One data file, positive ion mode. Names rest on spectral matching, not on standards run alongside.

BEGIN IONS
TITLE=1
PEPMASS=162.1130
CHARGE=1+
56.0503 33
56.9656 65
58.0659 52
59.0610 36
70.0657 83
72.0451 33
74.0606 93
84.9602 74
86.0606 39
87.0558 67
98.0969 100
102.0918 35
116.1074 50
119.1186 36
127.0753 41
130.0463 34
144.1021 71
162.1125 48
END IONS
The ion is C7H16NO3+. Confidence 1.00. tR 36 s.
Peak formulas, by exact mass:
  162.1125 C7H16NO3+ precursor
  144.1021 C7H14NO2+
  127.0753 C7H11O2+
  116.1074 C6H14NO+
  102.0918 C5H12NO+
  98.0969 C6H12N+
  86.0606 C4H8NO+
  74.0606 C3H8NO+
  72.0451 C3H6NO+
  70.0657 C4H8N+
  58.0659 C3H8N+
  56.0503 C3H6N+

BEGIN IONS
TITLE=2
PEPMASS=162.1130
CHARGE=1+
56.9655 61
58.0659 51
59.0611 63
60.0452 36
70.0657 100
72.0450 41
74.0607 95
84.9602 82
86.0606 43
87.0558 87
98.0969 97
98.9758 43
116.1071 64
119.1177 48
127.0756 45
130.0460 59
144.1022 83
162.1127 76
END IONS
The ion is C7H16NO3+. Confidence 1.00. tR 37 s.
Peak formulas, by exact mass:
  162.1127 C7H16NO3+ precursor
  144.1022 C7H14NO2+
  127.0756 C7H11O2+
  116.1071 C6H14NO+
  98.0969 C6H12N+
  86.0606 C4H8NO+
  74.0607 C3H8NO+
  72.0450 C3H6NO+
  70.0657 C4H8N+
  60.0452 C2H6NO+
  58.0659 C3H8N+

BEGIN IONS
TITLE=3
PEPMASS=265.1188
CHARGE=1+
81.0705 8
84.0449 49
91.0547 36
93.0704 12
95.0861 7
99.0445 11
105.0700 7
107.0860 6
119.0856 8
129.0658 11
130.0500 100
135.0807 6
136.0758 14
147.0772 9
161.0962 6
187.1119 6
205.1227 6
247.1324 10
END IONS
C13H16N2O4, [M+H]+: Phenylacetylglutamine or an isomer (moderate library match). OC(=O)C(CCC(N)=O)NC(=O)Cc1ccccc1. Belongs to Organic acids and derivatives > Carboxylic acids and derivatives. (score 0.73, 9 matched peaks). tR 67 s.
Peak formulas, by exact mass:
  147.0772 C5H11N2O3+
  136.0758 C8H10NO+
  130.0500 C5H8NO3+
  129.0658 C5H9N2O2+
  91.0547 C7H7+
  84.0449 C4H6NO+

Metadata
Source given for the study: chemicals
Instrument: Q Exactive Plus
Preparation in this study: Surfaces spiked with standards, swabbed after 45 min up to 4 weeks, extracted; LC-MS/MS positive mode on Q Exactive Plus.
Run details: time: 10080 min; setting: Metal surface; material: phenylacetyl L-glutamine; dose: 10 uM
Title: Swabbing Project Massive Documents data
Repository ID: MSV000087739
